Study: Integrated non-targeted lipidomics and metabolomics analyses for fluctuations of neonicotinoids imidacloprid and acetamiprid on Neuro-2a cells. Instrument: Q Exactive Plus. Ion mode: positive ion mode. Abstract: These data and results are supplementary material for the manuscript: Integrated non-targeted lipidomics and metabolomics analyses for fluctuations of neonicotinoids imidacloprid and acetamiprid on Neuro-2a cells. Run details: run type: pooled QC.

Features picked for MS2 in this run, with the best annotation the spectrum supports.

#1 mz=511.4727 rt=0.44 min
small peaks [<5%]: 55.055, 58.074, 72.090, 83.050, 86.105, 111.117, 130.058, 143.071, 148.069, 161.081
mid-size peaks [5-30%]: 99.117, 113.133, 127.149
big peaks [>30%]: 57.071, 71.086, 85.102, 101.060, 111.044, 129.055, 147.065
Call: The ion is C32H63O4+. Likely class: Fatty Acyls.
Peak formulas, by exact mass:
- 57.071 = C4H9+
- 71.086 = C5H11+
- 83.050 = C5H7O+
- 85.102 = C6H13+
- 99.117 = C7H15+
- 101.060 = C5H9O2+
- 111.044 = C6H7O2+
- 113.133 = C8H17+
- 127.149 = C9H19+
- 129.055 = C6H9O3+
- 147.065 = C6H11O4+

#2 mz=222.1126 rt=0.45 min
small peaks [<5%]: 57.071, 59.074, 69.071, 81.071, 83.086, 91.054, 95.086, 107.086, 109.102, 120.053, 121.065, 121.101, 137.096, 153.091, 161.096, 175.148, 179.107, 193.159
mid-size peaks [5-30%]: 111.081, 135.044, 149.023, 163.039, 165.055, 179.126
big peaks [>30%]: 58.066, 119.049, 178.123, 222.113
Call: The ion is C12H16NO3+.
Peak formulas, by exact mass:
- 57.071 = C4H9+
- 58.066 = C3H8N+
- 69.071 = C5H9+
- 81.071 = C6H9+
- 83.086 = C6H11+
- 91.054 = C7H7+
- 95.086 = C7H11+
- 107.086 = C8H11+
- 109.102 = C8H13+
- 111.081 = C7H11O+
- 119.049 = C8H7O+
- 121.065 = C8H9O+
- 121.101 = C9H13+
- 135.044 = C8H7O2+ (loss of C4H9NO)
- 137.096 = C9H13O+ (loss of C3H3NO2)
- 149.023 = C8H5O3+ (loss of C4H11N)
- 153.091 = C9H13O2+ (loss of C3H3NO)
- 161.096 = C11H13O+ (loss of CH3NO2)
- 163.039 = C9H7O3+ (loss of C3H9N)
- 165.055 = C9H9O3+ (loss of C3H7N)
- 178.123 = C11H16NO+ (loss of CO2)
- 179.107 = C11H15O2+ (loss of HNCO)
- 222.113 = precursor

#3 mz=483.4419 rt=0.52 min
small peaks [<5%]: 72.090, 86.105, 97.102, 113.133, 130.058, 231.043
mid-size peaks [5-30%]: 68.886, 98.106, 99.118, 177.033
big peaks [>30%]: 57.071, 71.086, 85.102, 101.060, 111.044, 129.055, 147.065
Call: The ion is C30H59O4+. Likely class: Fatty Acyls.
Peak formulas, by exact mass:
- 57.071 = C4H9+
- 71.086 = C5H11+
- 85.102 = C6H13+
- 99.118 = C7H15+
- 101.060 = C5H9O2+
- 111.044 = C6H7O2+
- 129.055 = C6H9O3+
- 147.065 = C6H11O4+

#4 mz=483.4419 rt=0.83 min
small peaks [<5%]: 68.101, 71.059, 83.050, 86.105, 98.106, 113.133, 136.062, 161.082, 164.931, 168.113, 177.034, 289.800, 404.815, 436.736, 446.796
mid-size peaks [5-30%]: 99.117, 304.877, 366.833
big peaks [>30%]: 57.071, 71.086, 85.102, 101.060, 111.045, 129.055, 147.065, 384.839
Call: C30H59O4+; most likely C30H58O4 as [M+H]+. No structure assigned. Likely class: Fatty Acyls.
Chance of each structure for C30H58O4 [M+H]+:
- bis(10-methylundecyl) hexanedioate, CC(C)CCCCCCCCCOC(=O)CCCCC(=O)OCCCCCCCCCC(C)C: 0.24
- didodecyl hexanedioate, CCCCCCCCCCCCOC(=O)CCCCC(=O)OCCCCCCCCCCCC: 0.09
- bis(2-ethyldecyl) hexanedioate, CCCCCCCCC(CC)COC(=O)CCCCC(=O)OCC(CC)CCCCCCCC: 0.05
- bis(2-butyloctyl) hexanedioate, CCCCCCC(CCCC)COC(=O)CCCCC(=O)OCC(CCCC)CCCCCC: 0.04
- not listed: 0.58
Peak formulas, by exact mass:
- 57.071 = C4H9+
- 71.086 = C5H11+
- 83.050 = C5H7O+
- 85.102 = C6H13+
- 99.117 = C7H15+
- 101.060 = C5H9O2+
- 111.045 = C6H7O2+
- 129.055 = C6H9O3+
- 147.065 = C6H11O4+

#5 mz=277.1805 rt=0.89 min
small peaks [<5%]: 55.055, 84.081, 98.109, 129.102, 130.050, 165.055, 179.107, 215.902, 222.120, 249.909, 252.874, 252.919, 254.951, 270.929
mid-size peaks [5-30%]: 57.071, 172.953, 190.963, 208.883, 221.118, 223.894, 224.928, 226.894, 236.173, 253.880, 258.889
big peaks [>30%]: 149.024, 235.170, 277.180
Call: The ion is C17H25O3+.
Chance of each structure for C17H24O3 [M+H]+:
- (2,6-ditert-butyl-4-formylphenyl) acetate, CC(=O)Oc1c(C(C)(C)C)cc(C=O)cc1C(C)(C)C: 0.14
- (2,4-ditert-butyl-6-formylphenyl) acetate, CC(=O)Oc1c(C=O)cc(C(C)(C)C)cc1C(C)(C)C: 0.06
- 1-(4-hexoxy-2-hydroxy-5-prop-2-enylphenyl)ethanone, C=CCc1cc(C(C)=O)c(O)cc1OCCCCCC: 0.05
- not listed: 0.75
Peak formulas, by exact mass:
- 57.071 = C4H9+
- 149.024 = C8H5O3+
- 165.055 = C9H9O3+
- 221.118 = C13H17O3+ (loss of C4H8)
- 235.170 = C15H23O2+ (loss of C2H2O)
- 277.180 = precursor

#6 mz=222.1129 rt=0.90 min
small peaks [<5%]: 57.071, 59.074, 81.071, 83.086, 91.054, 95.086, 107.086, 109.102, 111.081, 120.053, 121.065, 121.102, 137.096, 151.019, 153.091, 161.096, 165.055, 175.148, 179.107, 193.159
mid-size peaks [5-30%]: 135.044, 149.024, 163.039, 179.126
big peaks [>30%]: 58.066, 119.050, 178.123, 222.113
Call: The ion is C12H16NO3+.
Chance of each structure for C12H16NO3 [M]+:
- C[N+](C)(C)CC(=O)c1ccc(C(=O)O)cc1 (in silico): 0.09
- C[N+](C)(C)C(C(=O)O)C(=O)c1ccccc1 (in silico): 0.07
- not listed: 0.84
Peak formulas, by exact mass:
- 58.066 = C3H8N+
- 91.054 = C7H7+
- 109.102 = C8H13+
- 111.081 = C7H11O+
- 119.050 = C8H7O+
- 121.065 = C8H9O+
- 135.044 = C8H7O2+ (loss of C4H9NO)
- 149.024 = C8H5O3+ (loss of C4H11N)
- 163.039 = C9H7O3+ (loss of C3H9N)
- 165.055 = C9H9O3+ (loss of C3H7N)
- 178.123 = C11H16NO+ (loss of CO2)
- 222.113 = precursor

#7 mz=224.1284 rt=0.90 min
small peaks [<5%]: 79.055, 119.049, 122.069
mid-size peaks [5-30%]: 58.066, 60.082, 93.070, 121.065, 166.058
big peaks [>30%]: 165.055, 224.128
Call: The ion is C12H18NO3+.
Chance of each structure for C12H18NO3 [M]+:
- tyrosine betaine, C[N+](C)(C)C(Cc1ccc(O)cc1)C(=O)O: 0.10
- C[N+](C)(C)CC(OC(=O)O)c1ccccc1 (in silico): 0.05
- not listed: 0.85
Peak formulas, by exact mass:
- 58.066 = C3H8N+
- 60.082 = C3H10N+
- 79.055 = C6H7+
- 93.070 = C7H9+
- 121.065 = C8H9O+
- 165.055 = C9H9O3+ (loss of C3H9N)
- 224.128 = precursor

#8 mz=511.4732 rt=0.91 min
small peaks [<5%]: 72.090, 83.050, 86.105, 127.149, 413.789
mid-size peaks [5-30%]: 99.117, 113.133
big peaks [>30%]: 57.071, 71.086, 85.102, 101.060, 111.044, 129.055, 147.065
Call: The ion is C32H63O4+. Likely class: Fatty Acyls.
Peak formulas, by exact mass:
- 57.071 = C4H9+
- 71.086 = C5H11+
- 83.050 = C5H7O+
- 85.102 = C6H13+
- 99.117 = C7H15+
- 101.060 = C5H9O2+
- 111.044 = C6H7O2+
- 113.133 = C8H17+
- 127.149 = C9H19+
- 129.055 = C6H9O3+
- 147.065 = C6H11O4+

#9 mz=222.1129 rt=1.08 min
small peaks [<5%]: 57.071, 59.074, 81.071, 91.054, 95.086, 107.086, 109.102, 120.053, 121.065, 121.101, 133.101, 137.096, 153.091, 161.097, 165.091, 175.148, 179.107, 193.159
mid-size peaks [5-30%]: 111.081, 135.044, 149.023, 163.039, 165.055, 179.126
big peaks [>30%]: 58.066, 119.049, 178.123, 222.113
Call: The ion is C12H16NO3+.
Peak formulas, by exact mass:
- 57.071 = C4H9+
- 58.066 = C3H8N+
- 91.054 = C7H7+
- 95.086 = C7H11+
- 109.102 = C8H13+
- 111.081 = C7H11O+
- 119.049 = C8H7O+
- 121.065 = C8H9O+
- 121.101 = C9H13+
- 133.101 = C10H13+ (loss of C2H3NO3)
- 135.044 = C8H7O2+ (loss of C4H9NO)
- 149.023 = C8H5O3+ (loss of C4H11N)
- 153.091 = C9H13O2+ (loss of C3H3NO)
- 163.039 = C9H7O3+ (loss of C3H9N)
- 165.055 = C9H9O3+ (loss of C3H7N)
- 178.123 = C11H16NO+ (loss of CO2)
- 179.107 = C11H15O2+ (loss of HNCO)
- 222.113 = precursor

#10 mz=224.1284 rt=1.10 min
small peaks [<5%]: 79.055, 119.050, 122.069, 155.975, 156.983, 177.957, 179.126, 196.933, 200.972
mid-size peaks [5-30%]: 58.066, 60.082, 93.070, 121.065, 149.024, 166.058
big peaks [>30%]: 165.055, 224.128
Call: The ion is C12H18NO3+.
Peak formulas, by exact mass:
- 58.066 = C3H8N+
- 60.082 = C3H10N+
- 79.055 = C6H7+
- 93.070 = C7H9+
- 121.065 = C8H9O+
- 165.055 = C9H9O3+ (loss of C3H9N)
- 224.128 = precursor

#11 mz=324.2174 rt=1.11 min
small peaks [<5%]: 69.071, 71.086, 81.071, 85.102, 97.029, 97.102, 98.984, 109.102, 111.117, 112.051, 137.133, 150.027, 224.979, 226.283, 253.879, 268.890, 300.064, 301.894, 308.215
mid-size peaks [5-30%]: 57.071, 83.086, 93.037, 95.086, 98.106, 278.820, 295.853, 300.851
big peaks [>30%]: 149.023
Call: C18H30NO4+; most likely C18H26O4 as [M+NH4]+. No structure assigned. Likely class: Benzene and substituted derivatives.
Chance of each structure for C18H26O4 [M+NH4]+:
- Decyl hydrogen phthalate, CCCCCCCCCCOC(=O)c1ccccc1C(=O)O: 0.06
- Dipentyl phthalate, CCCCCOC(=O)c1ccccc1C(=O)OCCCCC: 0.05
- Monoisodecyl phthalate, CC(C)CCCCCCCOC(=O)c1ccccc1C(=O)O: 0.03
- not listed: 0.86
Peak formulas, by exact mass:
- 57.071 = C4H9+
- 83.086 = C6H11+
- 95.086 = C7H11+
- 97.029 = C5H5O2+
- 109.102 = C8H13+
- 111.117 = C8H15+
- 149.023 = C8H5O3+

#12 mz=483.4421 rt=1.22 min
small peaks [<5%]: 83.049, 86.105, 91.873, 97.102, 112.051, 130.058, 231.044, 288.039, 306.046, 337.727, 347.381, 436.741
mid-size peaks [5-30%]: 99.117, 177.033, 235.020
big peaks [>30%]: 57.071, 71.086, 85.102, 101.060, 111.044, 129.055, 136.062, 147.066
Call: C30H59O4+; most likely C30H58O4 as [M+H]+. No structure assigned. Likely class: Fatty Acyls.
Chance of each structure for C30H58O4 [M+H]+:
- bis(10-methylundecyl) hexanedioate, CC(C)CCCCCCCCCOC(=O)CCCCC(=O)OCCCCCCCCCC(C)C: 0.24
- didodecyl hexanedioate, CCCCCCCCCCCCOC(=O)CCCCC(=O)OCCCCCCCCCCCC: 0.09
- bis(2-ethyldecyl) hexanedioate, CCCCCCCCC(CC)COC(=O)CCCCC(=O)OCC(CC)CCCCCCCC: 0.05
- bis(2-butyloctyl) hexanedioate, CCCCCCC(CCCC)COC(=O)CCCCC(=O)OCC(CCCC)CCCCCC: 0.04
- not listed: 0.58
Peak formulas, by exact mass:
- 57.071 = C4H9+
- 71.086 = C5H11+
- 85.102 = C6H13+
- 99.117 = C7H15+
- 101.060 = C5H9O2+
- 111.044 = C6H7O2+
- 129.055 = C6H9O3+
- 147.066 = C6H11O4+

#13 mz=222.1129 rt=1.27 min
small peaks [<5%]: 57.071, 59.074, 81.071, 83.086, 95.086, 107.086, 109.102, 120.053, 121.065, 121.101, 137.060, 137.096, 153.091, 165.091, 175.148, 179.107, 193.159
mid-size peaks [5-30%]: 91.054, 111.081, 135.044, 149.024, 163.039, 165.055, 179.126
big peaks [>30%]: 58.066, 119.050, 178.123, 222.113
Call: The ion is C12H16NO3+.
Peak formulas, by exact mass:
- 57.071 = C4H9+
- 58.066 = C3H8N+
- 81.071 = C6H9+
- 83.086 = C6H11+
- 91.054 = C7H7+
- 95.086 = C7H11+
- 107.086 = C8H11+
- 109.102 = C8H13+
- 111.081 = C7H11O+
- 119.050 = C8H7O+
- 121.065 = C8H9O+
- 121.101 = C9H13+
- 135.044 = C8H7O2+ (loss of C4H9NO)
- 137.096 = C9H13O+ (loss of C3H3NO2)
- 149.024 = C8H5O3+ (loss of C4H11N)
- 153.091 = C9H13O2+ (loss of C3H3NO)
- 163.039 = C9H7O3+ (loss of C3H9N)
- 165.055 = C9H9O3+ (loss of C3H7N)
- 165.091 = C10H13O2+ (loss of C2H3NO)
- 178.123 = C11H16NO+ (loss of CO2)
- 179.107 = C11H15O2+ (loss of HNCO)
- 222.113 = precursor

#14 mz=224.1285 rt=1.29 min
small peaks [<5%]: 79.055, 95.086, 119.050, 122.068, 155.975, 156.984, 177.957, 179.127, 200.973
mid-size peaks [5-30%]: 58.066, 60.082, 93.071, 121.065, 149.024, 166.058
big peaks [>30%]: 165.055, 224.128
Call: The ion is C12H18NO3+.
Peak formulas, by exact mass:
- 58.066 = C3H8N+
- 60.082 = C3H10N+
- 79.055 = C6H7+
- 93.071 = C7H9+
- 121.065 = C8H9O+
- 165.055 = C9H9O3+ (loss of C3H9N)
- 224.128 = precursor

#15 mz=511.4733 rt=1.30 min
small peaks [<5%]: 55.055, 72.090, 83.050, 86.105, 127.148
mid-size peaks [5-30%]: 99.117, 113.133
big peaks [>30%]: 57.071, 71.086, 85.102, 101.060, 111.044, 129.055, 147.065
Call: The ion is C32H63O4+. Likely class: Fatty Acyls.
Peak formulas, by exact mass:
- 57.071 = C4H9+
- 71.086 = C5H11+
- 83.050 = C5H7O+
- 85.102 = C6H13+
- 99.117 = C7H15+
- 101.060 = C5H9O2+
- 111.044 = C6H7O2+
- 113.133 = C8H17+
- 127.148 = C9H19+
- 129.055 = C6H9O3+
- 147.065 = C6H11O4+

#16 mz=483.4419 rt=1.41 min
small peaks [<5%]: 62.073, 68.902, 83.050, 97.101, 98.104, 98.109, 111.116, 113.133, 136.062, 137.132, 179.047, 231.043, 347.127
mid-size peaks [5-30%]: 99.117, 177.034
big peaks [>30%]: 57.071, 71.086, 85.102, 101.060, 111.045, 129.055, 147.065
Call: The ion is C30H59O4+. Likely class: Fatty Acyls.
Peak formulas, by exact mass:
- 57.071 = C4H9+
- 71.086 = C5H11+
- 85.102 = C6H13+
- 99.117 = C7H15+
- 101.060 = C5H9O2+
- 111.045 = C6H7O2+
- 113.133 = C8H17+
- 129.055 = C6H9O3+
- 147.065 = C6H11O4+

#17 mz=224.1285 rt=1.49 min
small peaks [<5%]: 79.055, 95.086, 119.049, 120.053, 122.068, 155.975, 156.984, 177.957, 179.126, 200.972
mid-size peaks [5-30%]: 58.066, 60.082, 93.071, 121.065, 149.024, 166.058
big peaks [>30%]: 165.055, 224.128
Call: The ion is C12H18NO3+.
Peak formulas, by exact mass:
- 58.066 = C3H8N+
- 60.082 = C3H10N+
- 79.055 = C6H7+
- 93.071 = C7H9+
- 119.049 = C8H7O+
- 121.065 = C8H9O+
- 165.055 = C9H9O3+ (loss of C3H9N)
- 224.128 = precursor

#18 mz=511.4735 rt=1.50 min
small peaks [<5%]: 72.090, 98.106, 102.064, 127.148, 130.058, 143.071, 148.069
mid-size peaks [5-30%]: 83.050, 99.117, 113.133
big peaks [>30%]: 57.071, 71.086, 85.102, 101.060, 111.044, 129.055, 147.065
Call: The ion is C32H63O4+. Likely class: Fatty Acyls.
Peak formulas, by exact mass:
- 57.071 = C4H9+
- 71.086 = C5H11+
- 83.050 = C5H7O+
- 85.102 = C6H13+
- 99.117 = C7H15+
- 101.060 = C5H9O2+
- 111.044 = C6H7O2+
- 113.133 = C8H17+
- 129.055 = C6H9O3+
- 147.065 = C6H11O4+

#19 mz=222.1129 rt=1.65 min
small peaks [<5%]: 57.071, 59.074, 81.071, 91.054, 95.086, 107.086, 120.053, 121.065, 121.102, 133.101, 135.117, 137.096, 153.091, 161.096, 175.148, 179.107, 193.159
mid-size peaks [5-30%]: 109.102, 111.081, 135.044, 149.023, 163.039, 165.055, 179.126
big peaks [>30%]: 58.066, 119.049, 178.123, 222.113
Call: The ion is C12H16NO3+.
Peak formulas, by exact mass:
- 57.071 = C4H9+
- 58.066 = C3H8N+
- 81.071 = C6H9+
- 91.054 = C7H7+
- 95.086 = C7H11+
- 107.086 = C8H11+
- 109.102 = C8H13+
- 111.081 = C7H11O+
- 119.049 = C8H7O+
- 121.065 = C8H9O+
- 121.102 = C9H13+
- 133.101 = C10H13+ (loss of C2H3NO3)
- 135.044 = C8H7O2+ (loss of C4H9NO)
- 137.096 = C9H13O+ (loss of C3H3NO2)
- 149.023 = C8H5O3+ (loss of C4H11N)
- 153.091 = C9H13O2+ (loss of C3H3NO)
- 161.096 = C11H13O+ (loss of CH3NO2)
- 163.039 = C9H7O3+ (loss of C3H9N)
- 165.055 = C9H9O3+ (loss of C3H7N)
- 178.123 = C11H16NO+ (loss of CO2)
- 179.107 = C11H15O2+ (loss of HNCO)
- 222.113 = precursor

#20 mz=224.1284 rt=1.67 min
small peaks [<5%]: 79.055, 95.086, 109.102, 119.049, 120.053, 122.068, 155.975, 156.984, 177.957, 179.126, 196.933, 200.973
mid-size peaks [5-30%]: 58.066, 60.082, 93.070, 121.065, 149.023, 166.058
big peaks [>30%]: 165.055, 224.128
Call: The ion is C12H18NO3+.
Peak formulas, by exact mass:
- 58.066 = C3H8N+
- 60.082 = C3H10N+
- 79.055 = C6H7+
- 93.070 = C7H9+
- 119.049 = C8H7O+
- 121.065 = C8H9O+
- 165.055 = C9H9O3+ (loss of C3H9N)
- 224.128 = precursor

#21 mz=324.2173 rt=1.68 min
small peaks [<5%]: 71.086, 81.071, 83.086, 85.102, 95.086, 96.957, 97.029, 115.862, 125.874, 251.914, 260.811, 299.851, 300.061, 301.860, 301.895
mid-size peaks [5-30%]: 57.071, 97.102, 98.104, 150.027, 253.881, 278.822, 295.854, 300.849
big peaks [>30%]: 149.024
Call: C18H30NO4+; most likely C18H26O4 as [M+NH4]+. No structure assigned. Likely class: Benzene and substituted derivatives.
Chance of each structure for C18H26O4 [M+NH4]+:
- Decyl hydrogen phthalate, CCCCCCCCCCOC(=O)c1ccccc1C(=O)O: 0.06
- Dipentyl phthalate, CCCCCOC(=O)c1ccccc1C(=O)OCCCCC: 0.05
- Monoisodecyl phthalate, CC(C)CCCCCCCOC(=O)c1ccccc1C(=O)O: 0.03
- not listed: 0.86
Peak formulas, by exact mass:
- 57.071 = C4H9+
- 71.086 = C5H11+
- 95.086 = C7H11+
- 97.102 = C7H13+
- 149.024 = C8H5O3+

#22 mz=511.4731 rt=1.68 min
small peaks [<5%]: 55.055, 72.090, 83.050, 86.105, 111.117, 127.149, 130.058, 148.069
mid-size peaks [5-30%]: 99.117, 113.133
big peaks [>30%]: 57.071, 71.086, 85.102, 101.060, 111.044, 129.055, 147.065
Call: The ion is C32H63O4+. Likely class: Fatty Acyls.
Peak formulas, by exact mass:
- 57.071 = C4H9+
- 71.086 = C5H11+
- 83.050 = C5H7O+
- 85.102 = C6H13+
- 99.117 = C7H15+
- 101.060 = C5H9O2+
- 111.044 = C6H7O2+
- 113.133 = C8H17+
- 129.055 = C6H9O3+
- 147.065 = C6H11O4+
